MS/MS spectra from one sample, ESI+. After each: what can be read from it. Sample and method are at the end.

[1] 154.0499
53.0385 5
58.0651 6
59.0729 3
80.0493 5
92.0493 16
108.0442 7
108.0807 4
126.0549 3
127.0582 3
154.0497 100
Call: C7H8NO3+; most likely C7H7NO3 as [M+H]+. No structure assigned. Retention 19.4 min.
Fragment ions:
- 154.0497: precursor
- 126.0549: C6H8NO2+ (loss of CO)
- 108.0442: C6H6NO+ (loss of CH2O2)
- 92.0493: C6H6N+ (loss of CH2O3)
- 80.0493: C5H6N+ (loss of C2H2O3)
- 53.0385: C4H5+

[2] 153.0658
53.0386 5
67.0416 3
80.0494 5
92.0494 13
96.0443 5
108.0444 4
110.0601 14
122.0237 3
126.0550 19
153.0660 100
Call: N1-Methyl-2-pyridone-5-carboxamide, Cn1cc(C(N)=O)ccc1=O or a close isomer (C7H8N2O2, [M+H]+). Retention 19.4 min.
Fragment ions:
- 153.0660: precursor
- 126.0550: C6H8NO2+ (loss of HCN)
- 122.0237: C6H4NO2+ (loss of CH5N)
- 110.0601: C6H8NO+ (loss of HNCO)
- 108.0444: C6H6NO+ (loss of CH3NO)
- 96.0443: C5H6NO+ (loss of C2H3NO)
- 92.0494: C6H6N+ (loss of CH3NO2)
- 80.0494: C5H6N+ (loss of C2H3NO2)
- 53.0386: C4H5+
Possible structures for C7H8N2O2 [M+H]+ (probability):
- 0.48 N1-Methyl-2-pyridone-5-carboxamide, Cn1cc(C(N)=O)ccc1=O
- 0.52 not listed

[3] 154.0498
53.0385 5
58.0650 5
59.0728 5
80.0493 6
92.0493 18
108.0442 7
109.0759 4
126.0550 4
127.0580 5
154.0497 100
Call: C7H8NO3+; most likely C7H7NO3 as [M+H]+. No structure assigned. Retention 19.4 min.
Fragment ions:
- 154.0497: precursor
- 126.0550: C6H8NO2+ (loss of CO)
- 108.0442: C6H6NO+ (loss of CH2O2)
- 92.0493: C6H6N+ (loss of CH2O3)
- 80.0493: C5H6N+ (loss of C2H2O3)
- 53.0385: C4H5+

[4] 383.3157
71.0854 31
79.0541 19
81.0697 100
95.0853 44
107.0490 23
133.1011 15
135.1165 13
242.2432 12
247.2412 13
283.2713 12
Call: Ion formula C23H43O4+; adduct and structure open. Possibly formed in the source. Retention 19.4 min.
Fragment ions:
- 247.2412: C18H31+
- 135.1165: C10H15+
- 133.1011: C10H13+
- 107.0490: C7H7O+
- 95.0853: C7H11+
- 81.0697: C6H9+
- 79.0541: C6H7+
- 71.0854: C5H11+

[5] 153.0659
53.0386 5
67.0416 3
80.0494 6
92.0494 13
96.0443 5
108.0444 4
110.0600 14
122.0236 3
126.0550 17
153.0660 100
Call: N1-Methyl-2-pyridone-5-carboxamide, Cn1cc(C(N)=O)ccc1=O or a close isomer (C7H8N2O2, [M+H]+). Retention 19.4 min.
Fragment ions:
- 153.0660: precursor
- 126.0550: C6H8NO2+ (loss of HCN)
- 122.0236: C6H4NO2+ (loss of CH5N)
- 110.0600: C6H8NO+ (loss of HNCO)
- 108.0444: C6H6NO+ (loss of CH3NO)
- 96.0443: C5H6NO+ (loss of C2H3NO)
- 92.0494: C6H6N+ (loss of CH3NO2)
- 80.0494: C5H6N+ (loss of C2H3NO2)
- 53.0386: C4H5+
Possible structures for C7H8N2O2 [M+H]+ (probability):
- 0.48 N1-Methyl-2-pyridone-5-carboxamide, Cn1cc(C(N)=O)ccc1=O
- 0.52 not listed

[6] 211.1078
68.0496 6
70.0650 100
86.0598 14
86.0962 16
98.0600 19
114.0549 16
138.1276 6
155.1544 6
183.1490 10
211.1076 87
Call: C10H15N2O3+; most likely C10H14N2O3 as [M+H]+. No structure assigned. Likely class: Carboxylic acids and derivatives. Retention 19.5 min.
Fragment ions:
- 211.1076: precursor
- 114.0549: C5H8NO2+ (loss of C5H7NO)
- 98.0600: C5H8NO+
- 86.0962: C5H12N+
- 86.0598: C4H8NO+
- 70.0650: C4H8N+
- 68.0496: C4H6N+
Possible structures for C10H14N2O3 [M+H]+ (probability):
- 0.30 Cyclic-Pro-hyp, O=C1C2CC(O)CN2C(=O)C2CCCN12
- 0.70 not listed

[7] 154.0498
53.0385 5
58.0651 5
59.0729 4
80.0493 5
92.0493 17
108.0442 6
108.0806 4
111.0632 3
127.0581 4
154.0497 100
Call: C7H8NO3+; most likely C7H7NO3 as [M+H]+. No structure assigned. Retention 19.5 min.
Fragment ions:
- 154.0497: precursor
- 108.0442: C6H6NO+ (loss of CH2O2)
- 92.0493: C6H6N+ (loss of CH2O3)
- 80.0493: C5H6N+ (loss of C2H2O3)
- 53.0385: C4H5+

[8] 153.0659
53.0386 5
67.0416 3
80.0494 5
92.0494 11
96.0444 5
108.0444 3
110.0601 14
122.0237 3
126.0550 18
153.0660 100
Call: N1-Methyl-2-pyridone-5-carboxamide, Cn1cc(C(N)=O)ccc1=O or a close isomer (C7H8N2O2, [M+H]+). Retention 19.5 min.
Fragment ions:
- 153.0660: precursor
- 126.0550: C6H8NO2+ (loss of HCN)
- 122.0237: C6H4NO2+ (loss of CH5N)
- 110.0601: C6H8NO+ (loss of HNCO)
- 108.0444: C6H6NO+ (loss of CH3NO)
- 96.0444: C5H6NO+ (loss of C2H3NO)
- 92.0494: C6H6N+ (loss of CH3NO2)
- 80.0494: C5H6N+ (loss of C2H3NO2)
- 53.0386: C4H5+
Possible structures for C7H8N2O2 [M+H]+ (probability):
- 0.48 N1-Methyl-2-pyridone-5-carboxamide, Cn1cc(C(N)=O)ccc1=O
- 0.52 not listed

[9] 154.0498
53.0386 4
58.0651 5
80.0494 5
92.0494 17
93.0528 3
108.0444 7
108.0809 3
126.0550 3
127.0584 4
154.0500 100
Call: C7H8NO3+; most likely C7H7NO3 as [M+H]+. No structure assigned. Retention 19.5 min.
Fragment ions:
- 154.0500: precursor
- 126.0550: C6H8NO2+ (loss of CO)
- 108.0444: C6H6NO+ (loss of CH2O2)
- 92.0494: C6H6N+ (loss of CH2O3)
- 80.0494: C5H6N+ (loss of C2H2O3)
- 53.0386: C4H5+

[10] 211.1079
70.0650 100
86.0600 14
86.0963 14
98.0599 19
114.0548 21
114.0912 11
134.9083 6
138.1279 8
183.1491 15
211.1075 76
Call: C10H15N2O3+; most likely C10H14N2O3 as [M+H]+. No structure assigned. Likely class: Carboxylic acids and derivatives. Retention 19.5 min.
Fragment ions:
- 211.1075: precursor
- 114.0912: C6H12NO+ (loss of C4H3NO2)
- 114.0548: C5H8NO2+ (loss of C5H7NO)
- 98.0599: C5H8NO+
- 86.0963: C5H12N+
- 86.0600: C4H8NO+
- 70.0650: C4H8N+
Possible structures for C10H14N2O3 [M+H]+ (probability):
- 0.29 Cyclic-Pro-hyp, O=C1C2CC(O)CN2C(=O)C2CCCN12
- 0.71 not listed

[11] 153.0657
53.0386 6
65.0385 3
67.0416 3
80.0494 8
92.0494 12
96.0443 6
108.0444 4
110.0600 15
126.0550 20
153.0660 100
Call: N1-Methyl-2-pyridone-5-carboxamide, Cn1cc(C(N)=O)ccc1=O or a close isomer (C7H8N2O2, [M+H]+). Retention 19.6 min.
Fragment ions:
- 153.0660: precursor
- 126.0550: C6H8NO2+ (loss of HCN)
- 110.0600: C6H8NO+ (loss of HNCO)
- 108.0444: C6H6NO+ (loss of CH3NO)
- 96.0443: C5H6NO+ (loss of C2H3NO)
- 92.0494: C6H6N+ (loss of CH3NO2)
- 80.0494: C5H6N+ (loss of C2H3NO2)
- 65.0385: C5H5+ (loss of C2H4N2O2)
- 53.0386: C4H5+
Possible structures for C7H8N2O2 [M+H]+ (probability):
- 0.48 N1-Methyl-2-pyridone-5-carboxamide, Cn1cc(C(N)=O)ccc1=O
- 0.52 not listed

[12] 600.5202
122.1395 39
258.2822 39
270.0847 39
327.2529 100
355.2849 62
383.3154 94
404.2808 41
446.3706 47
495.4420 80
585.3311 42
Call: Ion formula C35H70NO6+; adduct and structure open. Retention 19.6 min.
Fragment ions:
- 495.4420: C34H57NO+•
- 383.3154: C23H43O4+
- 355.2849: C21H39O4+
- 327.2529: C19H35O4+

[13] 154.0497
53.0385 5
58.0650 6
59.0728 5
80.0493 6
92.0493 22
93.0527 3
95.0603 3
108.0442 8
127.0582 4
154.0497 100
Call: C7H8NO3+; most likely C7H7NO3 as [M+H]+. No structure assigned. Retention 19.6 min.
Fragment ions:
- 154.0497: precursor
- 108.0442: C6H6NO+ (loss of CH2O2)
- 92.0493: C6H6N+ (loss of CH2O3)
- 80.0493: C5H6N+ (loss of C2H2O3)
- 53.0385: C4H5+

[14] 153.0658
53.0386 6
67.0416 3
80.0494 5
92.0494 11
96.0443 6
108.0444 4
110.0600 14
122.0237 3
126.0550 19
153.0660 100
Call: N1-Methyl-2-pyridone-5-carboxamide, Cn1cc(C(N)=O)ccc1=O or a close isomer (C7H8N2O2, [M+H]+). Retention 19.6 min.
Fragment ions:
- 153.0660: precursor
- 126.0550: C6H8NO2+ (loss of HCN)
- 122.0237: C6H4NO2+ (loss of CH5N)
- 110.0600: C6H8NO+ (loss of HNCO)
- 108.0444: C6H6NO+ (loss of CH3NO)
- 96.0443: C5H6NO+ (loss of C2H3NO)
- 92.0494: C6H6N+ (loss of CH3NO2)
- 80.0494: C5H6N+ (loss of C2H3NO2)
- 53.0386: C4H5+
Possible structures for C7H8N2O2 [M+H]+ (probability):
- 0.48 N1-Methyl-2-pyridone-5-carboxamide, Cn1cc(C(N)=O)ccc1=O
- 0.52 not listed

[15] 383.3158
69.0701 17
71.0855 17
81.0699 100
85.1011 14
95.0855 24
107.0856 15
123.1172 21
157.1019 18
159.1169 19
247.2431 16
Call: Ion formula C23H43O4+; adduct and structure open. Possibly formed in the source. Retention 19.6 min.
Fragment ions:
- 159.1169: C12H15+
- 157.1019: C12H13+
- 123.1172: C9H15+
- 107.0856: C8H11+
- 95.0855: C7H11+
- 85.1011: C6H13+
- 81.0699: C6H9+
- 71.0855: C5H11+
- 69.0701: C5H9+

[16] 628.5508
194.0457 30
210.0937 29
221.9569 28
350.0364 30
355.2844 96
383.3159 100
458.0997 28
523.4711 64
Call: C37H74NO6+; most likely C37H70O6 as [M+NH4]+. No structure assigned. Retention 19.6 min.
Fragment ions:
- 523.4711: C33H63O4+
- 383.3159: C23H43O4+
- 355.2844: C21H39O4+

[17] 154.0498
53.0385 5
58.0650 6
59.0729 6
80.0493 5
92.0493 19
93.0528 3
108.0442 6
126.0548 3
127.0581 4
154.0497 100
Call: C7H8NO3+; most likely C7H7NO3 as [M+H]+. No structure assigned. Retention 19.6 min.
Fragment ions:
- 154.0497: precursor
- 126.0548: C6H8NO2+ (loss of CO)
- 108.0442: C6H6NO+ (loss of CH2O2)
- 92.0493: C6H6N+ (loss of CH2O3)
- 80.0493: C5H6N+ (loss of C2H2O3)
- 53.0385: C4H5+

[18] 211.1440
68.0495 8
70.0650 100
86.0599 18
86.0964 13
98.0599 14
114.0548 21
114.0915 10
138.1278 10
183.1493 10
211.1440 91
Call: Tentative: Cyclo(proline-leucine) (C11H18N2O2, [M+H]+), O=C1C(CC(C)C)NC(=O)C2CCCN12, or a close isomer. Retention 19.6 min.
Fragment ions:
- 211.1440: precursor
- 183.1493: C10H19N2O+ (loss of CO)
- 138.1278: C9H16N+ (loss of C2H3NO2)
- 114.0915: C6H12NO+ (loss of C5H7NO)
- 98.0599: C5H8NO+
- 86.0964: C5H12N+
- 70.0650: C4H8N+

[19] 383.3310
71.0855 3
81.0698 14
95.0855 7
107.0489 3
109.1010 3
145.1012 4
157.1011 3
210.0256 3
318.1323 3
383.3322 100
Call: Ion formula C27H43O+; adduct and structure open. Likely class: Steroids and steroid derivatives. Retention 19.7 min.
Fragment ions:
- 383.3322: precursor
- 157.1011: C12H13+
- 145.1012: C11H13+
- 109.1010: C8H13+
- 107.0489: C7H7O+
- 95.0855: C7H11+
- 81.0698: C6H9+
- 71.0855: C5H11+

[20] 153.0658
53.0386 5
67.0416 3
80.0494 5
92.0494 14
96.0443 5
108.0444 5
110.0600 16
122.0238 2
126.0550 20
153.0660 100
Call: N1-Methyl-2-pyridone-5-carboxamide, Cn1cc(C(N)=O)ccc1=O or a close isomer (C7H8N2O2, [M+H]+). Retention 19.7 min.
Fragment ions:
- 153.0660: precursor
- 126.0550: C6H8NO2+ (loss of HCN)
- 122.0238: C6H4NO2+ (loss of CH5N)
- 110.0600: C6H8NO+ (loss of HNCO)
- 108.0444: C6H6NO+ (loss of CH3NO)
- 96.0443: C5H6NO+ (loss of C2H3NO)
- 92.0494: C6H6N+ (loss of CH3NO2)
- 80.0494: C5H6N+ (loss of C2H3NO2)
- 53.0386: C4H5+
Possible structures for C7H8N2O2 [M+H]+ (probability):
- 0.48 N1-Methyl-2-pyridone-5-carboxamide, Cn1cc(C(N)=O)ccc1=O
- 0.52 not listed

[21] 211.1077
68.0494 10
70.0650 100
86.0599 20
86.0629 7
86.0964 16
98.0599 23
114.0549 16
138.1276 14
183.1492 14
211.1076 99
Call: C10H15N2O3+; most likely C10H14N2O3 as [M+H]+. No structure assigned. Retention 19.7 min.
Fragment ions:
- 211.1076: precursor
- 114.0549: C5H8NO2+ (loss of C5H7NO)
- 98.0599: C5H8NO+
- 86.0964: C5H12N+
- 86.0599: C4H8NO+
- 70.0650: C4H8N+
- 68.0494: C4H6N+
Possible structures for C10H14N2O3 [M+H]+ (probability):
- 0.29 Cyclic-Pro-hyp, O=C1C2CC(O)CN2C(=O)C2CCCN12
- 0.71 not listed

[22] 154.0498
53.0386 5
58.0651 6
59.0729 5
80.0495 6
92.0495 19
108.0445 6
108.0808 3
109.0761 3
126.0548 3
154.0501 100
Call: C7H8NO3+; most likely C7H7NO3 as [M+H]+. No structure assigned. Retention 19.7 min.
Fragment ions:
- 154.0501: precursor
- 126.0548: C6H8NO2+ (loss of CO)
- 108.0445: C6H6NO+ (loss of CH2O2)
- 92.0495: C6H6N+ (loss of CH2O3)
- 80.0495: C5H6N+ (loss of C2H2O3)
- 53.0386: C4H5+

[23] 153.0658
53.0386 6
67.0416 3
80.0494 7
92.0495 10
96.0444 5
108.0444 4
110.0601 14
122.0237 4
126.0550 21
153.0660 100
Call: N1-Methyl-2-pyridone-5-carboxamide, Cn1cc(C(N)=O)ccc1=O or a close isomer (C7H8N2O2, [M+H]+). Likely class: Pyridines and derivatives. Retention 19.7 min.
Fragment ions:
- 153.0660: precursor
- 126.0550: C6H8NO2+ (loss of HCN)
- 122.0237: C6H4NO2+ (loss of CH5N)
- 110.0601: C6H8NO+ (loss of HNCO)
- 108.0444: C6H6NO+ (loss of CH3NO)
- 96.0444: C5H6NO+ (loss of C2H3NO)
- 92.0495: C6H6N+ (loss of CH3NO2)
- 80.0494: C5H6N+ (loss of C2H3NO2)
- 53.0386: C4H5+
Possible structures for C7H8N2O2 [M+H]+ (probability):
- 0.48 N1-Methyl-2-pyridone-5-carboxamide, Cn1cc(C(N)=O)ccc1=O
- 0.52 not listed

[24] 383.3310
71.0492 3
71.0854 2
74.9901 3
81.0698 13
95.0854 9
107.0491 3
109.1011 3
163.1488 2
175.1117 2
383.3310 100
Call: Ion formula C27H43O+; adduct and structure open. Retention 19.7 min.
Fragment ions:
- 383.3310: precursor
- 175.1117: C12H15O+
- 163.1488: C12H19+
- 109.1011: C8H13+
- 107.0491: C7H7O+
- 95.0854: C7H11+
- 81.0698: C6H9+
- 71.0854: C5H11+
- 71.0492: C4H7O+

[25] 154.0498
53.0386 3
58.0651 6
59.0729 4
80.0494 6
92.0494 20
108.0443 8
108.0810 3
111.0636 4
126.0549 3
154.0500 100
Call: C7H8NO3+; most likely C7H7NO3 as [M+H]+. No structure assigned. Retention 19.8 min.
Fragment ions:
- 154.0500: precursor
- 126.0549: C6H8NO2+ (loss of CO)
- 108.0443: C6H6NO+ (loss of CH2O2)
- 92.0494: C6H6N+ (loss of CH2O3)
- 80.0494: C5H6N+ (loss of C2H2O3)
- 53.0386: C4H5+

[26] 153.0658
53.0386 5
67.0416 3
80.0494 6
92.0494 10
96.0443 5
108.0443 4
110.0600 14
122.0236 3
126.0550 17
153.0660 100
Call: N1-Methyl-2-pyridone-5-carboxamide, Cn1cc(C(N)=O)ccc1=O or a close isomer (C7H8N2O2, [M+H]+). Retention 19.8 min.
Fragment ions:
- 153.0660: precursor
- 126.0550: C6H8NO2+ (loss of HCN)
- 122.0236: C6H4NO2+ (loss of CH5N)
- 110.0600: C6H8NO+ (loss of HNCO)
- 108.0443: C6H6NO+ (loss of CH3NO)
- 96.0443: C5H6NO+ (loss of C2H3NO)
- 92.0494: C6H6N+ (loss of CH3NO2)
- 80.0494: C5H6N+ (loss of C2H3NO2)
- 53.0386: C4H5+
Possible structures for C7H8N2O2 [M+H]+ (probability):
- 0.48 N1-Methyl-2-pyridone-5-carboxamide, Cn1cc(C(N)=O)ccc1=O
- 0.52 not listed

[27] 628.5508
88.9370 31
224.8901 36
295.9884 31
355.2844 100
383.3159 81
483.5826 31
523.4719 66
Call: C37H74NO6+; most likely C37H70O6 as [M+NH4]+. No structure assigned. Retention 19.8 min.
Fragment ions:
- 523.4719: C33H63O4+
- 383.3159: C23H43O4+
- 355.2844: C21H39O4+

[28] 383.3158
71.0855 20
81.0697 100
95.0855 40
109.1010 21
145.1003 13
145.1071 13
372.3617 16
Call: Ion formula C23H43O4+; adduct and structure open. Possibly formed in the source. Retention 19.8 min.
Fragment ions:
- 145.1003: C11H13+
- 109.1010: C8H13+
- 95.0855: C7H11+
- 81.0697: C6H9+
- 71.0855: C5H11+

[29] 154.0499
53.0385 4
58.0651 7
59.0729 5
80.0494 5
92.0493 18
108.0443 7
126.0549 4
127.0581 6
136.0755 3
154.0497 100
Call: C7H8NO3+; most likely C7H7NO3 as [M+H]+. No structure assigned. Retention 19.8 min.
Fragment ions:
- 154.0497: precursor
- 126.0549: C6H8NO2+ (loss of CO)
- 108.0443: C6H6NO+ (loss of CH2O2)
- 92.0493: C6H6N+ (loss of CH2O3)
- 80.0494: C5H6N+ (loss of C2H2O3)
- 53.0385: C4H5+

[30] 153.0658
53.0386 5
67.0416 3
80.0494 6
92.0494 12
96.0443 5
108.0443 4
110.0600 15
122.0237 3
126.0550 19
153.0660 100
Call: N1-Methyl-2-pyridone-5-carboxamide, Cn1cc(C(N)=O)ccc1=O or a close isomer (C7H8N2O2, [M+H]+). Likely class: Pyridines and derivatives. Retention 19.8 min.
Fragment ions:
- 153.0660: precursor
- 126.0550: C6H8NO2+ (loss of HCN)
- 122.0237: C6H4NO2+ (loss of CH5N)
- 110.0600: C6H8NO+ (loss of HNCO)
- 108.0443: C6H6NO+ (loss of CH3NO)
- 96.0443: C5H6NO+ (loss of C2H3NO)
- 92.0494: C6H6N+ (loss of CH3NO2)
- 80.0494: C5H6N+ (loss of C2H3NO2)
- 53.0386: C4H5+
Possible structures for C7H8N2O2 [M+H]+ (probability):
- 0.48 N1-Methyl-2-pyridone-5-carboxamide, Cn1cc(C(N)=O)ccc1=O
- 0.52 not listed

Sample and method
Instrument: Orbitrap Fusion Lumos
Preparation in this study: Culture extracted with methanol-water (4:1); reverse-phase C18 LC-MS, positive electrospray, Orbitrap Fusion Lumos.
Run details: method: C18 reverse phase, positive ESI, Orbitrap Fusion Lumos; run type: pooled QC
Dataset: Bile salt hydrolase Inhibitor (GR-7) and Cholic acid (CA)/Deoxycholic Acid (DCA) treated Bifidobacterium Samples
